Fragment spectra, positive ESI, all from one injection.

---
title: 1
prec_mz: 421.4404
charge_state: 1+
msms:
  - {mz: 60.0862, intensity: 0.396}
  - {mz: 81.0697, intensity: 0.359, ann: "C6H9+"}
  - {mz: 82.9389, intensity: 0.325}
  - {mz: 83.0854, intensity: 0.636, ann: "C6H11+"}
  - {mz: 95.0854, intensity: 1.000, ann: "C7H11+"}
  - {mz: 97.1011, intensity: 0.596, ann: "C7H13+"}
  - {mz: 109.1011, intensity: 0.955, ann: "C8H13+"}
  - {mz: 111.1173, intensity: 0.342, ann: "C8H15+"}
-> Composition C29H57O+; not identified further. (p = 0.91). Retention 10.5 min. Collision energy 30.
Possible structures for C29H56O [M+H]+ (probability): nonacosa-20,23-dien-11-ol, CCCCCC=CCC=CCCCCCCCCC(O)CCCCCCCCCC (0.20); nonacosa-20,23-dien-10-ol, CCCCCC=CCC=CCCCCCCCCCC(O)CCCCCCCCC (0.15); cyclononacosanone, O=C1CCCCCCCCCCCCCCCCCCCCCCCCCCCC1 (0.04); other (0.61)

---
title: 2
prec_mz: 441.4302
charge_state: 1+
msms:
  - {mz: 57.0698, intensity: 0.401, ann: "C4H9+"}
  - {mz: 66.0601, intensity: 0.088}
  - {mz: 69.0698, intensity: 0.353, ann: "C5H9+"}
  - {mz: 71.0758, intensity: 0.100}
  - {mz: 71.0855, intensity: 0.359, ann: "C5H11+"}
  - {mz: 83.0853, intensity: 0.534, ann: "C6H11+"}
  - {mz: 85.1010, intensity: 0.327, ann: "C6H13+"}
  - {mz: 97.1010, intensity: 1.000, ann: "C7H13+"}
  - {mz: 111.1165, intensity: 0.504, ann: "C8H15+"}
  - {mz: 125.1329, intensity: 0.183, ann: "C9H17+"}
  - {mz: 132.1767, intensity: 0.079}
  - {mz: 229.8710, intensity: 0.081}
  - {mz: 274.1389, intensity: 0.089}
  - {mz: 310.3874, intensity: 0.090}
-> Composition C28H57O3+; not identified further. (p = 0.97). Retention 10.6 min. Collision energy 30.

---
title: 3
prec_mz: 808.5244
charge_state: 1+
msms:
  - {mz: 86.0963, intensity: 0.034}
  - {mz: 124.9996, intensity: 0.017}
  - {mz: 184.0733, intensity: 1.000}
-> Composition C43H80KNO8P+; not identified further. This ion alone may not settle the call. (p = 0.95). Retention 10.6 min. Collision energy 30.

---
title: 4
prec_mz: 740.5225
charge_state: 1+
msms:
  - {mz: 86.0962, intensity: 0.033}
  - {mz: 124.9996, intensity: 0.019}
  - {mz: 184.0731, intensity: 1.000, ann: "C5H15NO4P+"}
  - {mz: 185.0765, intensity: 0.198}
  - {mz: 186.0776, intensity: 0.044}
  - {mz: 599.5028, intensity: 0.048, ann: "C39H67O4+"}
-> C41H75NO8P+; most likely C41H74NO8P as [M+H]+. No structure assigned. Likely class: Glycerophospholipids. (p = 0.94). Retention 10.7 min. Collision energy 30.

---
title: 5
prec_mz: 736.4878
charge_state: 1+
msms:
  - {mz: 101.0063, intensity: 0.062}
  - {mz: 120.9662, intensity: 0.260}
  - {mz: 164.0080, intensity: 0.399, ann: "C2H8NNaO4P+"}
  - {mz: 184.0728, intensity: 1.000}
  - {mz: 185.0770, intensity: 0.266}
  - {mz: 186.0789, intensity: 0.175}
  - {mz: 573.4897, intensity: 0.189}
  - {mz: 595.4678, intensity: 0.574, ann: "C37H64NaO4+"}
  - {mz: 693.4411, intensity: 0.129}
  - {mz: 736.4877, intensity: 0.086, ann: "C39H72NNaO8P+ precursor"}
-> Composition C39H72NNaO8P+; not identified further. (p = 0.96). Retention 10.7 min. Collision energy 30.

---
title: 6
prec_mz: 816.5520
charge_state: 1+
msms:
  - {mz: 86.0964, intensity: 0.057, ann: "C5H12N+"}
  - {mz: 146.9822, intensity: 0.066, ann: "C2H5NaO4P+"}
  - {mz: 184.0518, intensity: 0.034}
  - {mz: 184.0731, intensity: 1.000}
  - {mz: 218.2632, intensity: 0.016}
  - {mz: 302.8572, intensity: 0.019}
  - {mz: 633.4867, intensity: 0.136, ann: "C42H65O4+"}
  - {mz: 757.4621, intensity: 0.025}
  - {mz: 758.5595, intensity: 0.039}
  - {mz: 816.5440, intensity: 0.027, ann: "C45H80NNaO8P+ precursor"}
-> Composition C45H80NNaO8P+; not identified further. Likely class: Glycerophospholipids. This ion alone may not settle the call. (p = 0.95). Retention 10.7 min. Collision energy 30.

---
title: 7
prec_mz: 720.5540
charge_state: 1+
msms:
  - {mz: 86.0964, intensity: 0.030}
  - {mz: 146.9817, intensity: 0.013}
  - {mz: 183.0203, intensity: 0.011}
  - {mz: 184.0731, intensity: 1.000, ann: "C5H15NO4P+"}
  - {mz: 185.0773, intensity: 0.011}
  - {mz: 263.1541, intensity: 0.012}
  - {mz: 597.4831, intensity: 0.011}
-> Fragments are those of a phosphatidylcholine. Mass fits PC 31:0, C39H78NO8P, as [M+H]+. Sum composition; the individual chains are not resolved. Retention 10.9 min. Collision energy 30.

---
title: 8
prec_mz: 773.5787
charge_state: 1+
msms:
  - {mz: 120.9659, intensity: 0.167}
  - {mz: 150.8123, intensity: 0.030}
  - {mz: 164.0084, intensity: 0.310}
  - {mz: 184.0731, intensity: 1.000, ann: "C5H15NO4P+"}
  - {mz: 185.0764, intensity: 0.260}
  - {mz: 186.0773, intensity: 0.220}
  - {mz: 327.2919, intensity: 0.047}
  - {mz: 611.5048, intensity: 0.111}
  - {mz: 633.4860, intensity: 0.597, ann: "C35H70O7P+"}
  - {mz: 635.9352, intensity: 0.033}
  - {mz: 731.4590, intensity: 0.145}
-> Composition C42H82N2O8P+; not identified further. This ion alone may not settle the call. (p = 0.94). Retention 10.9 min. Collision energy 30.

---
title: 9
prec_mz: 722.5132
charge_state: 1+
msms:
  - {mz: 86.0961, intensity: 0.037}
  - {mz: 129.8328, intensity: 0.018}
  - {mz: 146.9819, intensity: 0.036}
  - {mz: 184.0421, intensity: 0.024}
  - {mz: 184.0521, intensity: 0.027}
  - {mz: 184.0730, intensity: 1.000, ann: "C5H15NO4P+"}
  - {mz: 185.0768, intensity: 0.265}
  - {mz: 186.0783, intensity: 0.074}
-> Composition C41H73NO7P+; not identified further. (p = 0.99). Retention 11.2 min. Collision energy 30.

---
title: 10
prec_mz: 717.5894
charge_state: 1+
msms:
  - {mz: 86.0965, intensity: 0.023}
  - {mz: 104.1062, intensity: 0.014}
  - {mz: 125.0000, intensity: 0.016}
  - {mz: 184.0730, intensity: 1.000, ann: "C5H15NO4P+"}
  - {mz: 185.0777, intensity: 0.019}
  - {mz: 234.0376, intensity: 0.011}
  - {mz: 549.4807, intensity: 0.014}
  - {mz: 564.6403, intensity: 0.011}
-> Level 3: SM 35:1;O2 | C40H81N2O6P | [M+H]+. Retention 11.2 min. Collision energy 30.

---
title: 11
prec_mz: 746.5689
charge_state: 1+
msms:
  - {mz: 86.0962, intensity: 0.025}
  - {mz: 124.9996, intensity: 0.011}
  - {mz: 184.0733, intensity: 1.000, ann: "C5H15NO4P+"}
  - {mz: 185.0761, intensity: 0.011}
  - {mz: 746.5684, intensity: 0.018, ann: "C41H81NO8P+ precursor"}
-> C41H81NO8P+; most likely C41H80NO8P as [M+H]+. No structure assigned. (p = 0.94). Retention 11.3 min. Collision energy 30.

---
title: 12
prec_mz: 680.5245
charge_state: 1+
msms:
  - {mz: 81.0697, intensity: 0.221, ann: "C6H9+"}
  - {mz: 93.0700, intensity: 0.198, ann: "C7H9+"}
  - {mz: 95.0854, intensity: 0.349, ann: "C7H11+"}
  - {mz: 105.0695, intensity: 0.224, ann: "C8H9+"}
  - {mz: 109.1012, intensity: 0.229, ann: "C8H13+"}
  - {mz: 117.0692, intensity: 0.209, ann: "C9H9+"}
  - {mz: 119.0855, intensity: 0.346, ann: "C9H11+"}
  - {mz: 121.1010, intensity: 0.269, ann: "C9H13+"}
  - {mz: 131.0859, intensity: 0.253, ann: "C10H11+"}
  - {mz: 133.1015, intensity: 0.289, ann: "C10H13+"}
  - {mz: 159.1173, intensity: 0.234, ann: "C12H15+"}
  - {mz: 201.1630, intensity: 0.214, ann: "C15H21+"}
  - {mz: 359.2569, intensity: 0.209, ann: "C23H35O3+"}
  - {mz: 361.2733, intensity: 1.000, ann: "C23H37O3+"}
-> Best ion formula, uncertain: C43H70NO5+. Retention 11.4 min. Collision energy 30.

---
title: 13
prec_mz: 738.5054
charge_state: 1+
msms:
  - {mz: 120.9664, intensity: 0.428}
  - {mz: 164.0081, intensity: 1.000, ann: "C2H8NNaO4P+"}
  - {mz: 184.0736, intensity: 0.450}
  - {mz: 304.9158, intensity: 0.177}
  - {mz: 393.3176, intensity: 0.146}
  - {mz: 575.5029, intensity: 0.381, ann: "C37H67O4+"}
  - {mz: 597.4884, intensity: 0.432}
  - {mz: 695.4646, intensity: 0.211}
  - {mz: 738.5042, intensity: 0.171, ann: "C39H74NNaO8P+ precursor"}
-> Composition C39H74NNaO8P+; not identified further. Likely class: Glycerophospholipids. (p = 0.95). Retention 11.5 min. Collision energy 30.

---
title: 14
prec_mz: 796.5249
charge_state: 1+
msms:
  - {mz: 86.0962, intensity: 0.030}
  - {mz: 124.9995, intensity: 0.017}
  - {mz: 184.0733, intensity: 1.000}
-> Lipid PC 34:2 (C42H80NO8P, [M+K]+); chains and positions are not fixed. This ion alone may not settle the call. (p = 0.92). Retention 11.6 min. Collision energy 30.

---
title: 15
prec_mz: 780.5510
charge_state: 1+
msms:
  - {mz: 86.0963, intensity: 0.221, ann: "C5H12N+"}
  - {mz: 95.0853, intensity: 0.038}
  - {mz: 121.1011, intensity: 0.022}
  - {mz: 135.1166, intensity: 0.027}
  - {mz: 146.9817, intensity: 1.000, ann: "C2H5NaO4P+"}
  - {mz: 184.0730, intensity: 0.119}
  - {mz: 453.2372, intensity: 0.056, ann: "C22H39NaO6P+"}
  - {mz: 575.5028, intensity: 0.335, ann: "C37H67O4+"}
  - {mz: 576.5075, intensity: 0.038}
  - {mz: 597.4849, intensity: 0.595}
  - {mz: 598.4889, intensity: 0.066}
  - {mz: 721.4774, intensity: 0.361, ann: "C39H71NaO8P+ (C3H9N lost)"}
  - {mz: 722.4815, intensity: 0.038}
  - {mz: 780.5508, intensity: 0.273, ann: "C42H80NNaO8P+ precursor"}
-> Composition C42H80NNaO8P+; not identified further. (p = 0.99). Retention 11.6 min. Collision energy 30.

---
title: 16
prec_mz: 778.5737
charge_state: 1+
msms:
  - {mz: 83.0632, intensity: 0.022}
  - {mz: 86.0961, intensity: 0.043, ann: "C5H12N+"}
  - {mz: 91.0543, intensity: 0.026}
  - {mz: 125.0005, intensity: 0.031}
  - {mz: 152.0920, intensity: 0.023}
  - {mz: 184.0731, intensity: 1.000, ann: "C5H15NO4P+"}
  - {mz: 320.3880, intensity: 0.025}
  - {mz: 353.3036, intensity: 0.081, ann: "C22H41O3+"}
  - {mz: 376.3867, intensity: 0.027}
  - {mz: 490.3310, intensity: 0.027}
  - {mz: 515.2452, intensity: 0.027}
  - {mz: 590.8481, intensity: 0.027}
  - {mz: 637.5167, intensity: 0.126}
-> Composition C45H81NO7P+; not identified further. Likely class: Glycerophospholipids. (p = 0.96). Retention 11.6 min. Collision energy 30.

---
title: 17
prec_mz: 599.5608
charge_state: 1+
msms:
  - {mz: 71.0856, intensity: 0.480, ann: "C5H11+"}
  - {mz: 83.0853, intensity: 0.697, ann: "C6H11+"}
  - {mz: 85.1010, intensity: 0.627, ann: "C6H13+"}
  - {mz: 97.1011, intensity: 1.000, ann: "C7H13+"}
  - {mz: 105.0693, intensity: 0.342, ann: "C8H9+"}
  - {mz: 111.1166, intensity: 0.650, ann: "C8H15+"}
  - {mz: 119.0856, intensity: 0.353, ann: "C9H11+"}
  - {mz: 125.1324, intensity: 0.310, ann: "C9H17+"}
  - {mz: 313.2731, intensity: 0.566, ann: "C19H37O3+"}
-> C37H75O5+; most likely C37H74O5 as [M+H]+. No structure assigned. (p = 0.78). Retention 11.7 min. Collision energy 30.

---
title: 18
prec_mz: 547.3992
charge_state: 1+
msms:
  - {mz: 64.0823, intensity: 0.047}
  - {mz: 71.0854, intensity: 0.158, ann: "C5H11+"}
  - {mz: 193.0134, intensity: 0.167, ann: "C9H5O5+"}
  - {mz: 305.1385, intensity: 1.000, ann: "C17H21O5+"}
-> C33H55O6+; most likely C33H54O6 as [M+H]+. No structure assigned. (p = 1.00). Retention 11.7 min. Collision energy 30.
Possible structures for C33H54O6 [M+H]+ (probability): trioctyl benzene-1,2,4-tricarboxylate, CCCCCCCCOC(=O)c1ccc(C(=O)OCCCCCCCC)c(C(=O)OCCCCCCCC)c1 (0.19); Tris(2-ethylhexyl)trimellitate, CCCCC(CC)COC(=O)c1ccc(C(=O)OCC(CC)CCCC)c(C(=O)OCC(CC)CCCC)c1 (0.15); tris(6-methylheptyl) benzene-1,2,4-tricarboxylate, CC(C)CCCCCOC(=O)c1ccc(C(=O)OCCCCCC(C)C)c(C(=O)OCCCCCC(C)C)c1 (0.06); other (0.60)

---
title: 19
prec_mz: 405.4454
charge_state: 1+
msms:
  - {mz: 57.0699, intensity: 0.604, ann: "C4H9+"}
  - {mz: 69.0698, intensity: 0.588, ann: "C5H9+"}
  - {mz: 71.0856, intensity: 0.597, ann: "C5H11+"}
  - {mz: 83.0856, intensity: 0.801, ann: "C6H11+"}
  - {mz: 85.1014, intensity: 0.236, ann: "C6H13+"}
  - {mz: 97.1008, intensity: 1.000, ann: "C7H13+"}
  - {mz: 111.1169, intensity: 0.689, ann: "C8H15+"}
  - {mz: 125.1315, intensity: 0.300, ann: "C9H17+"}
  - {mz: 162.9090, intensity: 0.182}
  - {mz: 249.8710, intensity: 0.169}
  - {mz: 312.7394, intensity: 0.226}
-> Formula only (level 4): ion C29H57+; adduct uncertain. Retention 11.8 min. Collision energy 30.

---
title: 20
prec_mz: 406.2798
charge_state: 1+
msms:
  - {mz: 57.0698, intensity: 0.602, ann: "C4H9+"}
  - {mz: 69.0697, intensity: 0.521, ann: "C5H9+"}
  - {mz: 71.0853, intensity: 0.492, ann: "C5H11+"}
  - {mz: 83.0856, intensity: 0.967, ann: "C6H11+"}
  - {mz: 85.1012, intensity: 0.391, ann: "C6H13+"}
  - {mz: 97.1012, intensity: 1.000, ann: "C7H13+"}
  - {mz: 111.1169, intensity: 0.649, ann: "C8H15+"}
  - {mz: 334.7009, intensity: 0.310}
  - {mz: 382.1471, intensity: 0.341}
-> Composition C20H40NO7+; not identified further. (p = 0.98). Retention 11.8 min. Collision energy 30.

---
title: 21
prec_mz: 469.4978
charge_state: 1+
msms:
  - {mz: 57.0699, intensity: 0.668, ann: "C4H9+"}
  - {mz: 69.0698, intensity: 0.565, ann: "C5H9+"}
  - {mz: 71.0855, intensity: 0.675, ann: "C5H11+"}
  - {mz: 83.0855, intensity: 0.458, ann: "C6H11+"}
  - {mz: 85.1012, intensity: 0.488, ann: "C6H13+"}
  - {mz: 97.1010, intensity: 1.000, ann: "C7H13+"}
  - {mz: 111.1163, intensity: 0.928, ann: "C8H15+"}
  - {mz: 278.0361, intensity: 0.203}
-> C31H65O2+; most likely C31H64O2 as [M+H]+. No structure assigned. (p = 0.85). Retention 11.8 min. Collision energy 30.
Possible structures for C31H64O2 [M+H]+ (probability): hentriacontane-1,16-diol, CCCCCCCCCCCCCCCC(O)CCCCCCCCCCCCCCCO (0.08); OCCCCCCCCCCCCCCCCCCCCCCCCCCCCCCCO (in silico) (0.07); other (0.85)

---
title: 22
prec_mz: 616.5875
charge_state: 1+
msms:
  - {mz: 71.0856, intensity: 0.379, ann: "C5H11+"}
  - {mz: 83.0494, intensity: 0.250, ann: "C5H7O+"}
  - {mz: 83.0852, intensity: 0.452, ann: "C6H11+"}
  - {mz: 85.0647, intensity: 0.280, ann: "C5H9O+"}
  - {mz: 85.1012, intensity: 0.347, ann: "C6H13+"}
  - {mz: 92.9632, intensity: 0.202}
  - {mz: 94.1073, intensity: 0.235}
  - {mz: 97.1010, intensity: 1.000, ann: "C7H13+"}
  - {mz: 111.1164, intensity: 0.723, ann: "C8H15+"}
  - {mz: 113.0594, intensity: 0.791, ann: "C6H9O2+"}
  - {mz: 125.1321, intensity: 0.367, ann: "C9H17+"}
  - {mz: 233.0048, intensity: 0.279}
  - {mz: 462.3973, intensity: 0.260}
  - {mz: 491.6739, intensity: 0.245}
-> Best ion formula, uncertain: C37H78NO5+. This ion alone may not settle the call. (p = 0.76). Retention 11.8 min. Collision energy 30.

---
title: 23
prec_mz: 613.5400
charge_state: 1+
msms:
  - {mz: 69.0694, intensity: 0.012}
  - {mz: 71.0854, intensity: 0.024}
  - {mz: 81.0699, intensity: 0.011}
  - {mz: 83.0490, intensity: 0.217, ann: "C5H7O+"}
  - {mz: 83.0854, intensity: 0.020}
  - {mz: 85.0647, intensity: 0.126, ann: "C5H9O+"}
  - {mz: 85.1008, intensity: 0.012}
  - {mz: 95.0489, intensity: 0.127, ann: "C6H7O+"}
  - {mz: 97.1012, intensity: 0.052, ann: "C7H13+"}
  - {mz: 111.1169, intensity: 0.031}
  - {mz: 113.0595, intensity: 1.000, ann: "C6H9O2+"}
  - {mz: 114.0629, intensity: 0.012}
  - {mz: 125.1322, intensity: 0.018}
  - {mz: 173.0806, intensity: 0.396, ann: "C8H13O4+"}
-> C37H73O6+; most likely C37H72O6 as [M+H]+. No structure assigned. (p = 0.85). Retention 11.8 min. Collision energy 30.
Possible structures for C37H72O6 [M+H]+ (probability): CC(=O)OC1CC(O)C(OC(C)CCCCCCCCCCCCCCCCCCCCCCCCCC(C)O)OC1C (in silico) (0.10); other (0.90)

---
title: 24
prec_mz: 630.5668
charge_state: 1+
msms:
  - {mz: 69.0698, intensity: 0.021}
  - {mz: 83.0490, intensity: 0.158, ann: "C5H7O+"}
  - {mz: 83.0855, intensity: 0.026}
  - {mz: 85.0646, intensity: 0.114, ann: "C5H9O+"}
  - {mz: 85.1014, intensity: 0.015}
  - {mz: 95.0490, intensity: 0.146, ann: "C6H7O+"}
  - {mz: 97.1011, intensity: 0.048, ann: "C7H13+"}
  - {mz: 111.1170, intensity: 0.034}
  - {mz: 112.0757, intensity: 0.012}
  - {mz: 113.0595, intensity: 1.000, ann: "C6H9O2+"}
  - {mz: 115.0751, intensity: 0.011}
  - {mz: 125.1335, intensity: 0.014}
  - {mz: 173.0807, intensity: 0.479, ann: "C8H13O4+"}
  - {mz: 311.2590, intensity: 0.040}
-> C37H76NO6+; most likely C37H72O6 as [M+NH4]+. No structure assigned. (p = 0.81). Retention 11.8 min. Collision energy 30.
Possible structures for C37H72O6 [M+NH4]+ (probability): CC(=O)OC1CC(O)C(OC(C)CCCCCCCCCCCCCCCCCCCCCCCCCC(C)O)OC1C (in silico) (0.12); other (0.88)

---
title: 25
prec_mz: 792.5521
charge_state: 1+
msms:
  - {mz: 86.0966, intensity: 0.166, ann: "C5H12N+"}
  - {mz: 146.9820, intensity: 0.143, ann: "C2H5NaO4P+"}
  - {mz: 162.9558, intensity: 0.142}
  - {mz: 184.0731, intensity: 1.000}
  - {mz: 184.9751, intensity: 0.069}
  - {mz: 294.8760, intensity: 0.053}
  - {mz: 511.3901, intensity: 0.071, ann: "C30H56O4P+"}
  - {mz: 647.5045, intensity: 0.096}
  - {mz: 733.4940, intensity: 0.083}
  - {mz: 775.5854, intensity: 0.092}
-> Composition C43H80NNaO8P+; not identified further. This ion alone may not settle the call. (p = 0.97). Retention 11.8 min. Collision energy 30.

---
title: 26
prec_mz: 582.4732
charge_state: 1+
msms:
  - {mz: 102.0913, intensity: 0.069, ann: "C5H12NO+"}
  - {mz: 112.0473, intensity: 0.068}
  - {mz: 123.1168, intensity: 0.257, ann: "C9H15+"}
  - {mz: 149.0329, intensity: 0.069}
  - {mz: 311.2943, intensity: 0.169, ann: "C20H39O2+"}
  - {mz: 368.3524, intensity: 1.000, ann: "C23H46NO2+"}
  - {mz: 369.3559, intensity: 0.102}
  - {mz: 394.3642, intensity: 0.089}
  - {mz: 523.9963, intensity: 0.057}
  - {mz: 582.4684, intensity: 0.292, ann: "C34H64NO6+ precursor"}
-> Composition C34H64NO6+; not identified further. (p = 0.93). Retention 12.0 min. Collision energy 30.

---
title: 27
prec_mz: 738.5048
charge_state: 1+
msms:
  - {mz: 82.1160, intensity: 0.112}
  - {mz: 120.9661, intensity: 0.597}
  - {mz: 141.8574, intensity: 0.127}
  - {mz: 164.0083, intensity: 1.000, ann: "C2H8NNaO4P+"}
  - {mz: 184.0741, intensity: 0.152}
  - {mz: 406.7650, intensity: 0.137}
  - {mz: 575.5040, intensity: 0.363, ann: "C37H67O4+"}
  - {mz: 597.4837, intensity: 0.776, ann: "C37H66NaO4+"}
  - {mz: 694.2925, intensity: 0.127}
  - {mz: 695.4637, intensity: 0.272}
  - {mz: 738.5119, intensity: 0.214}
-> Composition C39H74NNaO8P+; not identified further. (p = 0.95). Retention 12.0 min. Collision energy 30.

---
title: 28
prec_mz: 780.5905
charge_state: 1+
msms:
  - {mz: 86.0965, intensity: 0.027}
  - {mz: 184.0424, intensity: 0.018}
  - {mz: 184.0518, intensity: 0.033}
  - {mz: 184.0731, intensity: 1.000, ann: "C5H15NO4P+"}
  - {mz: 185.0756, intensity: 0.021}
  - {mz: 267.0912, intensity: 0.014}
  - {mz: 292.7595, intensity: 0.016}
  - {mz: 337.3189, intensity: 0.014}
  - {mz: 639.5361, intensity: 0.019}
-> Composition C45H83NO7P+; not identified further. Likely class: Glycerophospholipids. (p = 0.99). Retention 12.1 min. Collision energy 30.

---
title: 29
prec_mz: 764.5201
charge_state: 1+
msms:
  - {mz: 95.0855, intensity: 0.087, ann: "C7H11+"}
  - {mz: 120.9663, intensity: 0.622}
  - {mz: 164.0080, intensity: 1.000, ann: "C2H8NNaO4P+"}
  - {mz: 184.0726, intensity: 0.121}
  - {mz: 339.2912, intensity: 0.108, ann: "C24H37N+•"}
  - {mz: 371.1720, intensity: 0.064}
  - {mz: 459.2469, intensity: 0.074, ann: "C21H41NaO7P+"}
  - {mz: 498.2165, intensity: 0.073}
  - {mz: 544.6743, intensity: 0.068}
  - {mz: 601.5204, intensity: 0.425}
  - {mz: 623.5013, intensity: 0.745}
  - {mz: 624.5037, intensity: 0.134}
  - {mz: 721.4812, intensity: 0.311}
  - {mz: 764.5153, intensity: 0.165, ann: "C41H76NNaO8P+ precursor"}
-> Composition C41H76NNaO8P+; not identified further. (p = 0.98). Retention 12.1 min. Collision energy 30.

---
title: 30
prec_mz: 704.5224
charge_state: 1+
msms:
  - {mz: 81.0697, intensity: 0.054, ann: "C6H9+"}
  - {mz: 83.0854, intensity: 0.046, ann: "C6H11+"}
  - {mz: 95.0853, intensity: 0.098, ann: "C7H11+"}
  - {mz: 97.1009, intensity: 0.053, ann: "C7H13+"}
  - {mz: 109.1008, intensity: 0.068, ann: "C8H13+"}
  - {mz: 111.1166, intensity: 0.042, ann: "C8H15+"}
  - {mz: 123.1165, intensity: 0.038}
  - {mz: 135.1166, intensity: 0.023}
  - {mz: 137.1324, intensity: 0.024}
  - {mz: 265.2523, intensity: 0.053, ann: "C18H33O+"}
  - {mz: 308.2946, intensity: 0.023}
  - {mz: 339.2880, intensity: 0.022}
  - {mz: 563.5027, intensity: 1.000, ann: "C36H67O4+"}
  - {mz: 564.5063, intensity: 0.122}
-> Level 3: PE 33:1 | C38H74NO8P | [M+H]+. Sum composition; the individual chains are not resolved. Retention 12.2 min. Collision energy 30.

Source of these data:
Acquired on: Thermo Orbitrap ID-X Tribrid
Run type: pooled QC
Method: positive mode lipidomics, C18
Sample: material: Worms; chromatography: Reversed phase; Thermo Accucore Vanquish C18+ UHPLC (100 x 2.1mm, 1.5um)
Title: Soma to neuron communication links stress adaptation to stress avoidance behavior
